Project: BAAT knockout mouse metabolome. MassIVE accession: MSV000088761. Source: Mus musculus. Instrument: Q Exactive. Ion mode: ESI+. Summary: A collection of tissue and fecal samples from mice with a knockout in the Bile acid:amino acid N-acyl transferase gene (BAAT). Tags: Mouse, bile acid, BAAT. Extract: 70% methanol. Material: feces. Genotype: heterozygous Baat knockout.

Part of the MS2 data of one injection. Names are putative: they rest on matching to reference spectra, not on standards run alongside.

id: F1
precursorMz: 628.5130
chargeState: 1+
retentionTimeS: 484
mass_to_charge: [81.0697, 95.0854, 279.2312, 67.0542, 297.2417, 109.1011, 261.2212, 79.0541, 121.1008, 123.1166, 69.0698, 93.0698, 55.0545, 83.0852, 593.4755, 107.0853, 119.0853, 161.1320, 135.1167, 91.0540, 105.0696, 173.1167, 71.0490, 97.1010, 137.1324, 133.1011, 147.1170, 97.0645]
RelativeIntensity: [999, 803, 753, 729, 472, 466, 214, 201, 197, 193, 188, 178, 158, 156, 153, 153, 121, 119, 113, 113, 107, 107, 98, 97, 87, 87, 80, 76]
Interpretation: Ion C36H70NO7+, likely [M+NH4]+ of C36H66O7; structure open.
Annotated peaks: 593.4755 C36H65O6+ (H2O + NH3 lost); 297.2417 C18H33O3+; 279.2312 C18H31O2+; 261.2212 C18H29O+; 173.1167 C9H17O3+; 161.1320 C12H17+; 147.1170 C11H15+; 137.1324 C10H17+; 135.1167 C10H15+; 133.1011 C10H13+; 123.1166 C9H15+; 121.1008 C9H13+; 119.0853 C9H11+; 109.1011 C8H13+; 107.0853 C8H11+; 105.0696 C8H9+; 97.1010 C7H13+; 97.0645 C6H9O+; 95.0854 C7H11+; 93.0698 C7H9+; 91.0540 C7H7+; 83.0852 C6H11+; 81.0697 C6H9+; 79.0541 C6H7+; 71.0490 C4H7O+; 69.0698 C5H9+; 67.0542 C5H7+; 55.0545 C4H7+

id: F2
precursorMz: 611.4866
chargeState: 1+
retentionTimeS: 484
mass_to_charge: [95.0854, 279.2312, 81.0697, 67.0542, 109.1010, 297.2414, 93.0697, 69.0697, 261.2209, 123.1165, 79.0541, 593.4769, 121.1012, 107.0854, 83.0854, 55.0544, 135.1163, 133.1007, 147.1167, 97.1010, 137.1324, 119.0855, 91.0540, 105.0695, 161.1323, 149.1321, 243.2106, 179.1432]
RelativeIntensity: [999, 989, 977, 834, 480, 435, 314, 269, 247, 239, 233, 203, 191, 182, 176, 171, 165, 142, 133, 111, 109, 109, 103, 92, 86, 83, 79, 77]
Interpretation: Ion formula probably C36H67O7+.
Structure candidates for C36H68O8 [M+H-H2O]+, most likely first: CCCCCC=CCC(O)C(O)CCCCCCCC(=O)OC(CCCCCCCC(=O)O)C(O)CCCCCCCCO (in silico): 0.07; CCCCCC=CCC(O)C(O)CCCCCCCC(=O)OC(CCCCCCCC(=O)O)C(O)CC(O)CCCCCC (in silico): 0.06; not listed: 0.87
Annotated peaks: 593.4769 C36H65O6+ (H2O lost); 297.2414 C18H33O3+; 279.2312 C18H31O2+; 261.2209 C18H29O+; 243.2106 C18H27+; 179.1432 C12H19O+; 161.1323 C12H17+; 149.1321 C11H17+; 147.1167 C11H15+; 137.1324 C10H17+; 135.1163 C10H15+; 133.1007 C10H13+; 123.1165 C9H15+; 121.1012 C9H13+; 119.0855 C9H11+; 109.1010 C8H13+; 107.0854 C8H11+; 105.0695 C8H9+; 97.1010 C7H13+; 95.0854 C7H11+; 93.0697 C7H9+; 91.0540 C7H7+; 83.0854 C6H11+; 81.0697 C6H9+; 79.0541 C6H7+; 69.0697 C5H9+; 67.0542 C5H7+; 55.0544 C4H7+

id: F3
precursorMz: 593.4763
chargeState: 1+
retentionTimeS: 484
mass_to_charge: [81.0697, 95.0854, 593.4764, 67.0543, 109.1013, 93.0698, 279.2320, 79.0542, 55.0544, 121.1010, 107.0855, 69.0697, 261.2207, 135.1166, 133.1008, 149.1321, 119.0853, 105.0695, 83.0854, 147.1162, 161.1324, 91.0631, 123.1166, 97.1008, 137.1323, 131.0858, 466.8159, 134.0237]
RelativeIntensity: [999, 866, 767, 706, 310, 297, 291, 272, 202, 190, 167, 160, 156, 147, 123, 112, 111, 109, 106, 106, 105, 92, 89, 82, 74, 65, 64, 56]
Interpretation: Composition C36H65O6+; not identified further.
Annotated peaks: 593.4764 precursor; 279.2320 C18H31O2+; 261.2207 C18H29O+; 161.1324 C12H17+; 149.1321 C11H17+; 147.1162 C11H15+; 137.1323 C10H17+; 135.1166 C10H15+; 133.1008 C10H13+; 131.0858 C10H11+; 123.1166 C9H15+; 121.1010 C9H13+; 119.0853 C9H11+; 109.1013 C8H13+; 107.0855 C8H11+; 105.0695 C8H9+; 97.1008 C7H13+; 95.0854 C7H11+; 93.0698 C7H9+; 83.0854 C6H11+; 81.0697 C6H9+; 79.0542 C6H7+; 69.0697 C5H9+; 67.0543 C5H7+; 55.0544 C4H7+

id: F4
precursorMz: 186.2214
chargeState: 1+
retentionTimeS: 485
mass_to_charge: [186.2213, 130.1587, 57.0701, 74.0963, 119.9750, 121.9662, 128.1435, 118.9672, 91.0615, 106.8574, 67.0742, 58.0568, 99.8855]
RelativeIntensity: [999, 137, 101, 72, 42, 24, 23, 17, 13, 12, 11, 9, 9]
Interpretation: Composition C12H28N+; not identified further.
Annotated peaks: 186.2213 precursor; 130.1587 C8H20N+ (C4H8 lost); 128.1435 C8H18N+ (C4H10 lost); 74.0963 C4H12N+; 57.0701 C4H9+

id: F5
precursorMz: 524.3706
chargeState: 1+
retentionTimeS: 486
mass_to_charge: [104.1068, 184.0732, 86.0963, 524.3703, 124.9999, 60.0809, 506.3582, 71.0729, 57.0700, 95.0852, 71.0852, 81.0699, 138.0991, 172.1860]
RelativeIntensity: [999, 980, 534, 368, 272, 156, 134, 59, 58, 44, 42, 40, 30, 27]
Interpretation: LPC 18:0, C26H54NO7P, [M+H]+; lysophosphatidylcholine by its class-specific fragments.
Annotated peaks: 524.3703 precursor; 506.3582 C26H53NO6P+ (H2O lost); 184.0732 C5H15NO4P+; 124.9999 C2H6O4P+; 104.1068 C5H14NO+; 95.0852 C7H11+; 86.0963 C5H12N+; 81.0699 C6H9+; 71.0852 C5H11+; 60.0809 C3H10N+; 57.0700 C4H9+

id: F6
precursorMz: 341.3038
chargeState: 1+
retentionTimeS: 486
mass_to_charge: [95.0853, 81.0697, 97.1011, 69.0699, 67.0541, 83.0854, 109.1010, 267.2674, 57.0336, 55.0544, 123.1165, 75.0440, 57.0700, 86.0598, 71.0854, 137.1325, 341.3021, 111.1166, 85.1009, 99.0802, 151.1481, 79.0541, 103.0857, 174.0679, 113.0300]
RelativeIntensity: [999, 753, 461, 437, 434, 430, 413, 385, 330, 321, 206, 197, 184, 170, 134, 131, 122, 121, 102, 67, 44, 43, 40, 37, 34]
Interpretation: Composition C21H41O3+; not identified further.
Structure candidates for C21H40O3 [M+H]+, most likely first: (2-heptadec-8-enyl-1,3-dioxolan-4-yl)methanol, CCCCCCCCC=CCCCCCCCC1OCC(CO)O1: 0.14; not listed: 0.86
Annotated peaks: 341.3021 precursor; 267.2674 C18H35O+ (C3H6O2 lost); 151.1481 C11H19+; 137.1325 C10H17+; 123.1165 C9H15+; 111.1166 C8H15+; 109.1010 C8H13+; 99.0802 C6H11O+; 97.1011 C7H13+; 95.0853 C7H11+; 85.1009 C6H13+; 83.0854 C6H11+; 81.0697 C6H9+; 79.0541 C6H7+; 75.0440 C3H7O2+; 71.0854 C5H11+; 69.0699 C5H9+; 67.0541 C5H7+; 57.0700 C4H9+; 57.0336 C3H5O+; 55.0544 C4H7+

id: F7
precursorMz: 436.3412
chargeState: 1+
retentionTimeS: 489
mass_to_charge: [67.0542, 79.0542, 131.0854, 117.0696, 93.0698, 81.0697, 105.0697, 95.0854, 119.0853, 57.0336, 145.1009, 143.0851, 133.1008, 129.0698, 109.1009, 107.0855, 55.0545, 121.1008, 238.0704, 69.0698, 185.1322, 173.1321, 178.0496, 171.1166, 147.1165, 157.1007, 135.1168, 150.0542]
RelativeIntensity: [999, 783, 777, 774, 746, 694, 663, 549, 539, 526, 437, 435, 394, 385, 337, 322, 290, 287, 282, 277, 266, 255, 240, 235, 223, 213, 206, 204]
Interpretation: Composition C26H46NO4+; not identified further.
Annotated peaks: 185.1322 C14H17+; 178.0496 C9H8NO3+; 173.1321 C13H17+; 171.1166 C13H15+; 157.1007 C12H13+; 150.0542 C8H8NO2+; 147.1165 C11H15+; 145.1009 C11H13+; 143.0851 C11H11+; 135.1168 C10H15+; 133.1008 C10H13+; 131.0854 C10H11+; 129.0698 C10H9+; 121.1008 C9H13+; 119.0853 C9H11+; 117.0696 C9H9+; 109.1009 C8H13+; 107.0855 C8H11+; 105.0697 C8H9+; 95.0854 C7H11+; 93.0698 C7H9+; 81.0697 C6H9+; 79.0542 C6H7+; 69.0698 C5H9+; 67.0542 C5H7+; 57.0336 C3H5O+; 55.0545 C4H7+

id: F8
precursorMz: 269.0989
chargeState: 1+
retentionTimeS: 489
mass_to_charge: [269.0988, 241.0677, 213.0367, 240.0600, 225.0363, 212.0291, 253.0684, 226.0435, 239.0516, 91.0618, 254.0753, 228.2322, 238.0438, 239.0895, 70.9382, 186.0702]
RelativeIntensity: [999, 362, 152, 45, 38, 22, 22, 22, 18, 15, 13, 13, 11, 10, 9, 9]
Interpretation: Best structure, with high confidence: 2,4-Diethyl-thioxanthen-9-one, CCc1cc(CC)c2sc3ccccc3c(=O)c2c1 (C17H16OS, [M+H]+).
Structure candidates for C17H16OS [M+H]+, most likely first: 2,4-Diethyl-thioxanthen-9-one, CCc1cc(CC)c2sc3ccccc3c(=O)c2c1: 0.96; not listed: 0.04
Annotated peaks: 269.0988 precursor; 253.0684 C16H13OS+ (CH4 lost); 241.0677 C15H13OS+ (C2H4 lost); 240.0600 C15H12OS+•; 239.0516 C15H11OS+ (C2H6 lost); 225.0363 C14H9OS+ (C3H8 lost); 213.0367 C13H9OS+ (C4H8 lost)

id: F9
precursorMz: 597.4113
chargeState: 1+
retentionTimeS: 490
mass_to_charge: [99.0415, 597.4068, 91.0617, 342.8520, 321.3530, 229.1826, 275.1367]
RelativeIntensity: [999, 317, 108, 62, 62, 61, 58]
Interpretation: No annotation.

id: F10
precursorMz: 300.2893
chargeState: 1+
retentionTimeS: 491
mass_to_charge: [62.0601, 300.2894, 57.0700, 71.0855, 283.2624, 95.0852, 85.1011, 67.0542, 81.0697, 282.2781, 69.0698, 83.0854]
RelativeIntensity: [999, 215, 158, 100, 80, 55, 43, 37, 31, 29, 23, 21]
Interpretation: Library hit: Palmitoylethanolamide; C18H37NO2; [M+H]+; CCCCCCCCCCCCCCCC(=O)NCCO. Shorthand NAE 16:0. Chain isomers are possible.
Annotated peaks: 300.2894 precursor; 283.2624 C18H35O2+ (NH3 lost); 282.2781 C18H36NO+ (H2O lost); 95.0852 C7H11+; 85.1011 C6H13+; 83.0854 C6H11+; 81.0697 C6H9+; 71.0855 C5H11+; 69.0698 C5H9+; 67.0542 C5H7+; 62.0601 C2H8NO+; 57.0700 C4H9+

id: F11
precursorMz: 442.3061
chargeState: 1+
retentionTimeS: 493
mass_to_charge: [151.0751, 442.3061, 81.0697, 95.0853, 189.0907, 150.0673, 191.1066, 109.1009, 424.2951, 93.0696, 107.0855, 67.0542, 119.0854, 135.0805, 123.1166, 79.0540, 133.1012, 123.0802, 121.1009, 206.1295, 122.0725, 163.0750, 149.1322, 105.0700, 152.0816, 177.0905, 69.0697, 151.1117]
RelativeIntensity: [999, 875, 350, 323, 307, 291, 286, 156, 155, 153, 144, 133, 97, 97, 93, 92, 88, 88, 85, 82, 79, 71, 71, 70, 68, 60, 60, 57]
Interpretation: Formula C26H39N3O3 ([M+H]+), rings plus double bonds: 9. No structure assigned.
Annotated peaks: 442.3061 precursor; 424.2951 C26H38N3O2+ (H2O lost); 191.1066 C12H15O2+; 189.0907 C12H13O2+; 177.0905 C11H13O2+; 163.0750 C10H11O2+; 152.0816 C7H10N3O+; 151.1117 C10H15O+; 151.0751 C9H11O2+; 150.0673 C9H10O2+•; 149.1322 C11H17+; 135.0805 C9H11O+; 133.1012 C10H13+; 123.1166 C9H15+; 123.0802 C8H11O+; 121.1009 C9H13+; 119.0854 C9H11+; 109.1009 C8H13+; 107.0855 C8H11+; 105.0700 C8H9+; 95.0853 C7H11+; 93.0696 C7H9+; 81.0697 C6H9+; 79.0540 C6H7+; 69.0697 C5H9+; 67.0542 C5H7+

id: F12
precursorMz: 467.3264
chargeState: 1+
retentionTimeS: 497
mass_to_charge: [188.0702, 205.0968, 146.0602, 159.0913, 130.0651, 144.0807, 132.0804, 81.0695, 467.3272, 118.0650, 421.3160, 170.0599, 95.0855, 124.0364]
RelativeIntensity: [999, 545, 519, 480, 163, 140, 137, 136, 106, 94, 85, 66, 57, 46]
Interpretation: Ion C29H43N2O3+, likely [M+H]+ of C29H42N2O3; structure open.
Annotated peaks: 467.3272 precursor; 205.0968 C11H13N2O2+; 188.0702 C11H10NO2+; 170.0599 C11H8NO+; 159.0913 C10H11N2+; 146.0602 C9H8NO+; 144.0807 C10H10N+; 132.0804 C9H10N+; 130.0651 C9H8N+; 118.0650 C8H8N+; 95.0855 C7H11+; 81.0695 C6H9+

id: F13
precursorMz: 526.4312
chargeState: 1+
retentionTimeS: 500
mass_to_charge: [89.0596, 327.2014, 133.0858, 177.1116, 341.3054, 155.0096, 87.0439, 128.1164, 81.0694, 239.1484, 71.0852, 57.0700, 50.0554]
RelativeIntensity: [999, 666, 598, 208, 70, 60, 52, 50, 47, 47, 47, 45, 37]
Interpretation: Ion C27H60NO8+, likely [M+NH4]+ of C27H56O8; structure open.
Structure candidates for C27H56O8 [M+NH4]+, most likely first: CCCCCCCCCCCCCOCCOCCOCCOCCOCCOCCOCCO: 0.19; CCCCCCCCCCCC(C)OCCOCCOCCOCCOCCOCCOCCO (in silico): 0.10; not listed: 0.71
Annotated peaks: 327.2014 C14H31O8+; 239.1484 C10H23O6+; 87.0439 C4H7O2+; 81.0694 C6H9+; 71.0852 C5H11+; 57.0700 C4H9+

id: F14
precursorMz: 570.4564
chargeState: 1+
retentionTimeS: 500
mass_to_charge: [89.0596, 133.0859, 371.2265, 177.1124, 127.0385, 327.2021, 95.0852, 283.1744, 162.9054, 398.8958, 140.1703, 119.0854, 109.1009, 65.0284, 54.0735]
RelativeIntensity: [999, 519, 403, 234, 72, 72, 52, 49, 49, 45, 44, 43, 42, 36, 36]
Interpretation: Ion C29H64NO9+, likely [M+NH4]+ of C29H60O9; structure open. Likely class: Organooxygen compounds.
Structure candidates for C29H60O9 [M+NH4]+, most likely first: CCCCCCCCCCCC(C)OCCOCCOCCOCCOCCOCCOCCOCCO: 0.26; CCCCCCCCCCCCCOCCOCCOCCOCCOCCOCCOCCOCCO: 0.14; CCCCCCCCCCC(CC)OCCOCCOCCOCCOCCOCCOCCOCCO (in silico): 0.04; CCCCCCC(CCCCCC)OCCOCCOCCOCCOCCOCCOCCOCCO (in silico): 0.03; not listed: 0.53
Annotated peaks: 371.2265 C16H35O9+; 327.2021 C14H31O8+; 283.1744 C12H27O7+; 177.1124 C8H17O4+; 133.0859 C6H13O3+; 127.0385 C6H7O3+; 119.0854 C9H11+; 109.1009 C8H13+; 95.0852 C7H11+; 89.0596 C4H9O2+

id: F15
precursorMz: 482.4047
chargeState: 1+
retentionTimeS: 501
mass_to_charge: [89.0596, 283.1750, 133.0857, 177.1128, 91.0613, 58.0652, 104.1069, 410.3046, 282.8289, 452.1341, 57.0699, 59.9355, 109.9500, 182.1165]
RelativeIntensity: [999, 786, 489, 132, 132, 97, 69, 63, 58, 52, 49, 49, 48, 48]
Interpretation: Ion C25H56NO7+, likely [M+NH4]+ of C25H52O7; structure open.
Structure candidates for C25H52O7 [M+NH4]+, most likely first: CCCCCCCCCCCCCOCCOCCOCCOCCOCCOCCO: 0.28; CCCCCCCCCCCC(C)OCCOCCOCCOCCOCCOCCO (in silico): 0.06; not listed: 0.66
Annotated peaks: 283.1750 C12H27O7+; 182.1165 C10H16NO2+; 57.0699 C4H9+

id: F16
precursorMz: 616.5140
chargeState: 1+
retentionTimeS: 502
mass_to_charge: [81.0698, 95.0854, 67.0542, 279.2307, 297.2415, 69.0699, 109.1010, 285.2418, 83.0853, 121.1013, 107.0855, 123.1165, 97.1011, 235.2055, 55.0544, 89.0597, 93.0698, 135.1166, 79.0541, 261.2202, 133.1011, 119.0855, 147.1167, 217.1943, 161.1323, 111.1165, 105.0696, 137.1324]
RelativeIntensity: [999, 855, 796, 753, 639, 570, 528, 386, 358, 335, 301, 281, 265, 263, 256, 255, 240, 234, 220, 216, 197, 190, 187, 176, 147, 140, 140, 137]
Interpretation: Composition C35H70NO7+; not identified further.
Annotated peaks: 297.2415 C18H33O3+; 285.2418 C17H33O3+; 279.2307 C18H31O2+; 261.2202 C18H29O+; 235.2055 C16H27O+; 217.1943 C16H25+; 161.1323 C12H17+; 147.1167 C11H15+; 137.1324 C10H17+; 135.1166 C10H15+; 133.1011 C10H13+; 123.1165 C9H15+; 121.1013 C9H13+; 119.0855 C9H11+; 111.1165 C8H15+; 109.1010 C8H13+; 107.0855 C8H11+; 105.0696 C8H9+; 97.1011 C7H13+; 95.0854 C7H11+; 93.0698 C7H9+; 83.0853 C6H11+; 81.0698 C6H9+; 79.0541 C6H7+; 69.0699 C5H9+; 67.0542 C5H7+; 55.0544 C4H7+

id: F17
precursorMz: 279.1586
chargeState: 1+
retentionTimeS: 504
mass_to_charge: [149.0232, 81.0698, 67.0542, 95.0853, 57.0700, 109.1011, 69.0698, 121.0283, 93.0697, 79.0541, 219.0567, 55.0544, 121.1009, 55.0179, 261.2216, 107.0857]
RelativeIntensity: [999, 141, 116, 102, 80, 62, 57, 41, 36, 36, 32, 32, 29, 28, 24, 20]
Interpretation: C16H22O4, [M+H]+: Dibutyl phthalate or an isomer (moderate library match). CCCCOC(=O)c1ccccc1C(=O)OCCCC.
Annotated peaks: 149.0232 C8H5O3+; 121.1009 C9H13+; 121.0283 C7H5O2+; 109.1011 C8H13+; 95.0853 C7H11+; 81.0698 C6H9+; 79.0541 C6H7+; 69.0698 C5H9+; 67.0542 C5H7+; 57.0700 C4H9+; 55.0544 C4H7+

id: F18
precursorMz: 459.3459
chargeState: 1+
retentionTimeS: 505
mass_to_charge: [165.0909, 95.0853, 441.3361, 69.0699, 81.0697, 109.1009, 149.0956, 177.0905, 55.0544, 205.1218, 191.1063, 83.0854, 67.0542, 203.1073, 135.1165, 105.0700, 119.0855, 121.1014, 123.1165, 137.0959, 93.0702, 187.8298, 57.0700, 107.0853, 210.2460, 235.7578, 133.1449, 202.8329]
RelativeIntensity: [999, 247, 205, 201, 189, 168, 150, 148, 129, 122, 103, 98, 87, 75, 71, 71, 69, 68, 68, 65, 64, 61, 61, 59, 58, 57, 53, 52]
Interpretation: Composition C29H47O4+; not identified further.
Annotated peaks: 441.3361 C29H45O3+ (H2O lost); 205.1218 C13H17O2+; 203.1073 C13H15O2+; 191.1063 C12H15O2+; 177.0905 C11H13O2+; 165.0909 C10H13O2+; 149.0956 C10H13O+; 137.0959 C9H13O+; 135.1165 C10H15+; 123.1165 C9H15+; 121.1014 C9H13+; 119.0855 C9H11+; 109.1009 C8H13+; 107.0853 C8H11+; 105.0700 C8H9+; 95.0853 C7H11+; 93.0702 C7H9+; 83.0854 C6H11+; 81.0697 C6H9+; 69.0699 C5H9+; 67.0542 C5H7+; 57.0700 C4H9+; 55.0544 C4H7+

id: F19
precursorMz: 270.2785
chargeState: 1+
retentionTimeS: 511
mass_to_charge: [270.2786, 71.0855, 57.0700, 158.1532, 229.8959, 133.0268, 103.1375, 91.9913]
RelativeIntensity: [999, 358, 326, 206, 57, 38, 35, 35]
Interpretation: Ion C17H36NO+, likely [M+H]+ of C17H35NO; structure open.
Structure candidates for C17H35NO [M+H]+, most likely first: N,N-bis(2-ethylhexyl)formamide, CCCCC(CC)CN(C=O)CC(CC)CCCC: 0.28; N,N-dioctylformamide, CCCCCCCCN(C=O)CCCCCCCC: 0.06; N-octylnonanamide, CCCCCCCCNC(=O)CCCCCCCC: 0.04; not listed: 0.62
Annotated peaks: 270.2786 precursor; 158.1532 C9H20NO+; 71.0855 C5H11+; 57.0700 C4H9+

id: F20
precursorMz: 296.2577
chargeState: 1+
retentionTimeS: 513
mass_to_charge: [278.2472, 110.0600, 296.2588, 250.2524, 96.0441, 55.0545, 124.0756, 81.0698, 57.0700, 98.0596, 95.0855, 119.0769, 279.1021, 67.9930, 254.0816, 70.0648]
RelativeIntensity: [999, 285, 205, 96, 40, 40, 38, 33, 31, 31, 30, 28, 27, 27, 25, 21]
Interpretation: Composition C18H34NO2+; not identified further.
Annotated peaks: 296.2588 precursor; 278.2472 C18H32NO+ (H2O lost); 250.2524 C17H32N+ (CH2O2 lost); 110.0600 C6H8NO+; 96.0441 C5H6NO+

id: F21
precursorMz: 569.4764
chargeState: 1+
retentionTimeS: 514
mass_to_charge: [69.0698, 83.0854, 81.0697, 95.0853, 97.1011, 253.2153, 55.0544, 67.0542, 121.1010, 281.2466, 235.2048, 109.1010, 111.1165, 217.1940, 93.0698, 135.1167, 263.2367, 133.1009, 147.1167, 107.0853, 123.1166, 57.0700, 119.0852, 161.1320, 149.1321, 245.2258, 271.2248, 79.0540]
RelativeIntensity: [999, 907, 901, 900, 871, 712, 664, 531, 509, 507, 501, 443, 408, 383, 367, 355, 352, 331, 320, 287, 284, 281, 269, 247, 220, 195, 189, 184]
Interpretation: Ion formula probably C34H65O6+.
Annotated peaks: 281.2466 C18H33O2+; 263.2367 C18H31O+; 253.2153 C16H29O2+; 245.2258 C18H29+; 235.2048 C16H27O+; 217.1940 C16H25+; 161.1320 C12H17+; 149.1321 C11H17+; 147.1167 C11H15+; 135.1167 C10H15+; 133.1009 C10H13+; 123.1166 C9H15+; 121.1010 C9H13+; 119.0852 C9H11+; 111.1165 C8H15+; 109.1010 C8H13+; 107.0853 C8H11+; 97.1011 C7H13+; 95.0853 C7H11+; 93.0698 C7H9+; 83.0854 C6H11+; 81.0697 C6H9+; 79.0540 C6H7+; 69.0698 C5H9+; 67.0542 C5H7+; 57.0700 C4H9+; 55.0544 C4H7+

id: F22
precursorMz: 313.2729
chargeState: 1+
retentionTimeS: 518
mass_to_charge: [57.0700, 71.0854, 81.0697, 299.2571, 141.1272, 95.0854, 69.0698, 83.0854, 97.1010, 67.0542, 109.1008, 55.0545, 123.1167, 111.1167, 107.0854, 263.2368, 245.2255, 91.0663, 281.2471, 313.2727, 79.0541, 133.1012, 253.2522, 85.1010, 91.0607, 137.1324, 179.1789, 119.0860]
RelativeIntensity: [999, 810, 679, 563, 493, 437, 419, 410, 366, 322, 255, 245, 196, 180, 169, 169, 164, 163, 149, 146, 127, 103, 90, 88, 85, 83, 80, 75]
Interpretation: Composition C19H37O3+; not identified further. Likely class: Fatty Acyls.
Annotated peaks: 313.2727 precursor; 299.2571 C18H35O3+ (CH2 lost); 281.2471 C18H33O2+ (CH4O lost); 263.2368 C18H31O+ (CH6O2 lost); 253.2522 C17H33O+ (C2H4O2 lost); 245.2255 C18H29+ (CH8O3 lost); 179.1789 C13H23+; 141.1272 C9H17O+; 137.1324 C10H17+; 133.1012 C10H13+; 123.1167 C9H15+; 119.0860 C9H11+; 111.1167 C8H15+; 109.1008 C8H13+; 107.0854 C8H11+; 97.1010 C7H13+; 95.0854 C7H11+; 85.1010 C6H13+; 83.0854 C6H11+; 81.0697 C6H9+; 79.0541 C6H7+; 71.0854 C5H11+; 69.0698 C5H9+; 67.0542 C5H7+; 57.0700 C4H9+; 55.0545 C4H7+
